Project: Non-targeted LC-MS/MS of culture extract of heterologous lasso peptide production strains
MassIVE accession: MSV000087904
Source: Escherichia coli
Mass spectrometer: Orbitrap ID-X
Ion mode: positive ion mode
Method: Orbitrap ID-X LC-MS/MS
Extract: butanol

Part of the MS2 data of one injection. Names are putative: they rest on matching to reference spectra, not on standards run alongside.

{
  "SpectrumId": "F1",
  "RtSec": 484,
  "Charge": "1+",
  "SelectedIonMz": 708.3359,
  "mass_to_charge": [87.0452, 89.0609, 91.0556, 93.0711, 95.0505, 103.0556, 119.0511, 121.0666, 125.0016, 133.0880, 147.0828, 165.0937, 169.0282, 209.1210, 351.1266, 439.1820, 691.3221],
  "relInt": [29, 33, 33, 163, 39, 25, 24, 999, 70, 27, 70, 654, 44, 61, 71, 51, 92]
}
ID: Unassigned.

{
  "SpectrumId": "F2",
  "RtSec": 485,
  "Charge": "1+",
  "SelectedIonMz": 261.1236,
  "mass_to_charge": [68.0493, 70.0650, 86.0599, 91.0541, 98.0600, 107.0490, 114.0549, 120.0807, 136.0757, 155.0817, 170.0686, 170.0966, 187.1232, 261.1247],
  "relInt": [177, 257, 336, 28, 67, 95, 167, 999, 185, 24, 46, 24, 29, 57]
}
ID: C14H17N2O3+; most likely C14H16N2O3 as [M+H]+. No structure assigned.
Peaks: m/z 68.0493 C4H6N+; m/z 70.0650 C4H8N+; m/z 86.0599 C4H8NO+; m/z 98.0600 C5H8NO+; m/z 107.0490 C7H7O+; m/z 114.0549 C5H8NO2+; m/z 120.0807 C8H10N+; m/z 136.0757 C8H10NO+; m/z 261.1247 C14H17N2O3+ (precursor)
Chance of each structure for C14H16N2O3 [M+H]+: cyclo(Phe-4-Hyp), O=C1C(Cc2ccccc2)N=C(O)C2CC(O)CN12, p=0.30; cyclo(tyrosyl-prolyl), O=C1NC(Cc2ccc(O)cc2)C(=O)N2CCCC12, p=0.27; cyclo(-L-Phe-D-6-Hyp), O=C1C(Cc2ccccc2)N=C(O)C2(O)CCCN12, p=0.09; O=C1NC(Cc2ccccc2)C(=O)N2CCC(O)C12, p=0.03; something else, p=0.31

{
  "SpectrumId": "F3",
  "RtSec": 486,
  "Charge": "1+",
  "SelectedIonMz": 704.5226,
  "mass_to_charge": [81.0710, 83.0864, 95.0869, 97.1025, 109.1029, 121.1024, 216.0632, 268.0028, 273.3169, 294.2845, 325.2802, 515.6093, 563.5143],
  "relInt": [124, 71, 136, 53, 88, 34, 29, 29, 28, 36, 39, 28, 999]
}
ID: The ion is C38H75NO8P+.
Peaks: m/z 83.0864 C6H11+; m/z 563.5143 C33H72O4P+

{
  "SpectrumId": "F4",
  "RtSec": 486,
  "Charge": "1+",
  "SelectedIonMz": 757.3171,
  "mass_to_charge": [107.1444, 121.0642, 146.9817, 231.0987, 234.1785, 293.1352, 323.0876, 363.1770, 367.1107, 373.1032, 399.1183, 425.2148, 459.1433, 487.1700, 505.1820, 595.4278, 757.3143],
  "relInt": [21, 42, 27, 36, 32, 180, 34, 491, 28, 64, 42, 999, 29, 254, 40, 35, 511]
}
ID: No annotation.

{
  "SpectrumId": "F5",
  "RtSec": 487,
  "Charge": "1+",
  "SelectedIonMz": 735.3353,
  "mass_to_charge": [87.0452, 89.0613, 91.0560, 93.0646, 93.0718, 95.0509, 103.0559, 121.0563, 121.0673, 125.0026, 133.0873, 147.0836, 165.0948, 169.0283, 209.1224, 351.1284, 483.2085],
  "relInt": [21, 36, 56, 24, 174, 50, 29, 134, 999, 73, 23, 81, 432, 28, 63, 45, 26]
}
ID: Unassigned.

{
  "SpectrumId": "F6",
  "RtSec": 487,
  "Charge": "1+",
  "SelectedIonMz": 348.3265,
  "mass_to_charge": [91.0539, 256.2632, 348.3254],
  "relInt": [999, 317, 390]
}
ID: C23H42NO+; most likely C23H42NO as [M]+. No structure assigned. Likely class: Benzene and substituted derivatives.
Peaks: m/z 91.0539 C7H7+; m/z 256.2632 C16H34NO+ loss of C7H8; m/z 348.3254 C23H42NO+ (precursor)
Chance of each structure for C23H42NO [M]+: CCCCCCCCCCCCC(O)C[N+](C)(C)Cc1ccccc1 (in silico), p=0.16; something else, p=0.84

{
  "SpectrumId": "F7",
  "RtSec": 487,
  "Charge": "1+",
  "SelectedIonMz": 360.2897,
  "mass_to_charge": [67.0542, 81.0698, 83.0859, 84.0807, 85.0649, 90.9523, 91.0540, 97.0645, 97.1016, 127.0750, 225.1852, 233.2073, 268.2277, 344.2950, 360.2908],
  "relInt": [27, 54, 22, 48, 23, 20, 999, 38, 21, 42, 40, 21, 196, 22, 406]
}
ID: The ion is C23H38NO2+. Likely class: Benzene and substituted derivatives.
Peaks: m/z 81.0698 C6H9+; m/z 84.0807 C5H10N+; m/z 91.0540 C7H7+; m/z 127.0750 C7H11O2+; m/z 268.2277 C16H30NO2+ loss of C7H8; m/z 360.2908 C23H38NO2+ (precursor)

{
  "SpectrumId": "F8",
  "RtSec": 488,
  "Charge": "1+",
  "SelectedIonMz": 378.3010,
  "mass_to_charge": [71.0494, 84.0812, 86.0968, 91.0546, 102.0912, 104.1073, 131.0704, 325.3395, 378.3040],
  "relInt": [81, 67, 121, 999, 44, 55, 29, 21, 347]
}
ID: Ion formula probably C23H40NO3+.
Peaks: m/z 71.0494 C4H7O+; m/z 84.0812 C5H10N+; m/z 86.0968 C5H12N+; m/z 91.0546 C7H7+; m/z 102.0912 C5H12NO+; m/z 104.1073 C5H14NO+; m/z 378.3040 C23H40NO3+ (precursor)

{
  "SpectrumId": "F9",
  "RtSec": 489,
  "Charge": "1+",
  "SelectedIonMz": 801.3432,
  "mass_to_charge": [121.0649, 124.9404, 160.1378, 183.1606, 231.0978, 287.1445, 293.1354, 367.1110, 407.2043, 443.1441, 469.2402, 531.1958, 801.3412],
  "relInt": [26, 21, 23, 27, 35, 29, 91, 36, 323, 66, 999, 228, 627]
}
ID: No confident match or formula.

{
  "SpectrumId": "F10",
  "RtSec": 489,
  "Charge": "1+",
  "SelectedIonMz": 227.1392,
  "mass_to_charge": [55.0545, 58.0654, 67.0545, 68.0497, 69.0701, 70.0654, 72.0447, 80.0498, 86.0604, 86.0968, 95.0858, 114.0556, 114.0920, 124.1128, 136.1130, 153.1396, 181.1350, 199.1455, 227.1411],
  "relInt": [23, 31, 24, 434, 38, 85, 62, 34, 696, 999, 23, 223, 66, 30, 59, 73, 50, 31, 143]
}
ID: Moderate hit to cyclo(L-Leu-L-4-Hyp), CC(C)CC1NC(=O)C2CC(O)CN2C1=O; C11H18N2O3 as [M+H]+. The formula is firmer than the structure. (Carboxylic acids and derivatives).
Peaks: m/z 58.0654 C3H8N+; m/z 67.0545 C5H7+; m/z 68.0497 C4H6N+; m/z 69.0701 C5H9+; m/z 70.0654 C4H8N+; m/z 72.0447 C3H6NO+; m/z 80.0498 C5H6N+; m/z 86.0604 C4H8NO+; m/z 86.0968 C5H12N+; m/z 114.0556 C5H8NO2+; m/z 114.0920 C6H12NO+; m/z 124.1128 C8H14N+; m/z 227.1411 C11H19N2O3+ (precursor)

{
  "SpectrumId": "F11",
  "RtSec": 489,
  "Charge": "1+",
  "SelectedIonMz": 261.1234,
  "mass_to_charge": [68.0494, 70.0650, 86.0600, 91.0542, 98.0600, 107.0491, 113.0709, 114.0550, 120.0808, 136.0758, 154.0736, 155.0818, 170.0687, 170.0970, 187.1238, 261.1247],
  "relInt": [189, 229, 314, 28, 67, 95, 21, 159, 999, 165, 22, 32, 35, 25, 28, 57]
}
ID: C14H17N2O3+; most likely C14H16N2O3 as [M+H]+. No structure assigned. Likely class: Carboxylic acids and derivatives.
Peaks: m/z 68.0494 C4H6N+; m/z 70.0650 C4H8N+; m/z 86.0600 C4H8NO+; m/z 98.0600 C5H8NO+; m/z 107.0491 C7H7O+; m/z 114.0550 C5H8NO2+; m/z 120.0808 C8H10N+; m/z 136.0758 C8H10NO+; m/z 261.1247 C14H17N2O3+ (precursor)
Chance of each structure for C14H16N2O3 [M+H]+: cyclo(Phe-4-Hyp), O=C1C(Cc2ccccc2)N=C(O)C2CC(O)CN12, p=0.30; cyclo(tyrosyl-prolyl), O=C1NC(Cc2ccc(O)cc2)C(=O)N2CCCC12, p=0.27; cyclo(-L-Phe-D-6-Hyp), O=C1C(Cc2ccccc2)N=C(O)C2(O)CCCN12, p=0.09; O=C1NC(Cc2ccccc2)C(=O)N2CCC(O)C12, p=0.03; something else, p=0.31

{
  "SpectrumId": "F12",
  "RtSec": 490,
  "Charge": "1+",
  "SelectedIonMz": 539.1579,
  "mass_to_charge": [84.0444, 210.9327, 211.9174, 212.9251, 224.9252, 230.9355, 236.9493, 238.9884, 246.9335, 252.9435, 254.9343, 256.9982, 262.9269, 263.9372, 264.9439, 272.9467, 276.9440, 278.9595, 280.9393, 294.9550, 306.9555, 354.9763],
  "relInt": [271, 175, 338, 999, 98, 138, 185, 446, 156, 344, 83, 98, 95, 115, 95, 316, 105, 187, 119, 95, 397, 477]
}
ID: Not annotated.

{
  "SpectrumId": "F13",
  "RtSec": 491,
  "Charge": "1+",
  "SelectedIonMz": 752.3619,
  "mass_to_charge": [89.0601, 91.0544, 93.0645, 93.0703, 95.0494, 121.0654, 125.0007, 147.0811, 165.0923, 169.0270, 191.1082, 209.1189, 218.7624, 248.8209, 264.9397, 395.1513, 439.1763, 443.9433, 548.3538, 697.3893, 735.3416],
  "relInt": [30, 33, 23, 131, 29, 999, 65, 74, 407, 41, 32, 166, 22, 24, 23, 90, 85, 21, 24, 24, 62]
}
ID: Unassigned.

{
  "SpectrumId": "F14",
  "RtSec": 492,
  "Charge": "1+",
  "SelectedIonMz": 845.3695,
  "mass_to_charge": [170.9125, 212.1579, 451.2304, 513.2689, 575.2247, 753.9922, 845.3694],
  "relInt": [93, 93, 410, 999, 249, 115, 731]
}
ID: Unknown.

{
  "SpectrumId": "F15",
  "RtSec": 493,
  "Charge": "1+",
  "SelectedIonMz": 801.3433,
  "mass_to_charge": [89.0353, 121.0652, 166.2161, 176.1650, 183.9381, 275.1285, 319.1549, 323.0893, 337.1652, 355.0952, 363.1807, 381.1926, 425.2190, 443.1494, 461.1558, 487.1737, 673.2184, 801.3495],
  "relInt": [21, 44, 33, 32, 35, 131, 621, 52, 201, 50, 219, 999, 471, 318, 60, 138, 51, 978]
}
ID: No annotation.

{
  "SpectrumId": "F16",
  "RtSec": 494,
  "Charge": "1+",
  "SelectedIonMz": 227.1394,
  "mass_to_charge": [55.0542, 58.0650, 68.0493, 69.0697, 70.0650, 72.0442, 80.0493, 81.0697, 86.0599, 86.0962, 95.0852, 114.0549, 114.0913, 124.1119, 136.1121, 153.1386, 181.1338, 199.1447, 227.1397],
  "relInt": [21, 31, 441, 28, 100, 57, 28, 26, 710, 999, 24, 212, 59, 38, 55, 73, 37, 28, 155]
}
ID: Level 3: C11H18N2O3 | [M+H]+ | cyclo(L-Leu-L-4-Hyp) or isomer | CC(C)CC1NC(=O)C2CC(O)CN2C1=O.
Peaks: m/z 58.0650 C3H8N+; m/z 68.0493 C4H6N+; m/z 69.0697 C5H9+; m/z 70.0650 C4H8N+; m/z 72.0442 C3H6NO+; m/z 80.0493 C5H6N+; m/z 81.0697 C6H9+; m/z 86.0599 C4H8NO+; m/z 86.0962 C5H12N+; m/z 114.0549 C5H8NO2+; m/z 114.0913 C6H12NO+; m/z 124.1119 C8H14N+; m/z 136.1121 C9H14N+ loss of C2H5NO3; m/z 153.1386 C9H17N2+ loss of C2H2O3; m/z 181.1338 C10H17N2O+ loss of CH2O2; m/z 199.1447 C10H19N2O2+ loss of CO; m/z 227.1397 C11H19N2O3+ (precursor)

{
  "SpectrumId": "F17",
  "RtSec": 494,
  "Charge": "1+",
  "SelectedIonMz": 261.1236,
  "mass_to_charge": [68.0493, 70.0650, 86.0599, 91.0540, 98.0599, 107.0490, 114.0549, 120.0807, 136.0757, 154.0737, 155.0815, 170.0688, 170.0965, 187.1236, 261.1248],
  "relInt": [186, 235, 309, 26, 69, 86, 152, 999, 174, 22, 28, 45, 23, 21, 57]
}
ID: C14H17N2O3+; most likely C14H16N2O3 as [M+H]+. No structure assigned. Likely class: Carboxylic acids and derivatives.
Peaks: m/z 68.0493 C4H6N+; m/z 70.0650 C4H8N+; m/z 86.0599 C4H8NO+; m/z 98.0599 C5H8NO+; m/z 107.0490 C7H7O+; m/z 114.0549 C5H8NO2+; m/z 120.0807 C8H10N+; m/z 136.0757 C8H10NO+; m/z 261.1248 C14H17N2O3+ (precursor)
Chance of each structure for C14H16N2O3 [M+H]+: cyclo(Phe-4-Hyp), O=C1C(Cc2ccccc2)N=C(O)C2CC(O)CN12, p=0.30; cyclo(tyrosyl-prolyl), O=C1NC(Cc2ccc(O)cc2)C(=O)N2CCCC12, p=0.27; cyclo(-L-Phe-D-6-Hyp), O=C1C(Cc2ccccc2)N=C(O)C2(O)CCCN12, p=0.09; O=C1NC(Cc2ccccc2)C(=O)N2CCC(O)C12, p=0.03; something else, p=0.31

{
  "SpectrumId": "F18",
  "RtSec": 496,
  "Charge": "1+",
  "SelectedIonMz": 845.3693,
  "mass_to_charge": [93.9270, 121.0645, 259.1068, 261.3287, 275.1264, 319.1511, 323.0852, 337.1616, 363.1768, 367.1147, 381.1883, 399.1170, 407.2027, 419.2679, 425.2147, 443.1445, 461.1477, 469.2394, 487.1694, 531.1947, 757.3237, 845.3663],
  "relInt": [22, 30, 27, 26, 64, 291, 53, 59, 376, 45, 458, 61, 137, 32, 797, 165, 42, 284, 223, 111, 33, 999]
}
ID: No confident match or formula.

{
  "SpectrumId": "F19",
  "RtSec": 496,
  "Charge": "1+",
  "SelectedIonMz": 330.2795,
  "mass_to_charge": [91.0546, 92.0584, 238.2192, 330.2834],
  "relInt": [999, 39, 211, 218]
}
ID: The ion is C22H36NO+.
Peaks: m/z 91.0546 C7H7+

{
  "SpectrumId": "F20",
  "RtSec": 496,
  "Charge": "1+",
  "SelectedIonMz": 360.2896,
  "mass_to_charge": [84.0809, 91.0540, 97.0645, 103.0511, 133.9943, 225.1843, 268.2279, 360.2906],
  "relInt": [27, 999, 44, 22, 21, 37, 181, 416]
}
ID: The ion is C23H38NO2+. Likely class: Benzene and substituted derivatives.
Peaks: m/z 91.0540 C7H7+; m/z 97.0645 C6H9O+; m/z 360.2906 C23H38NO2+ (precursor)
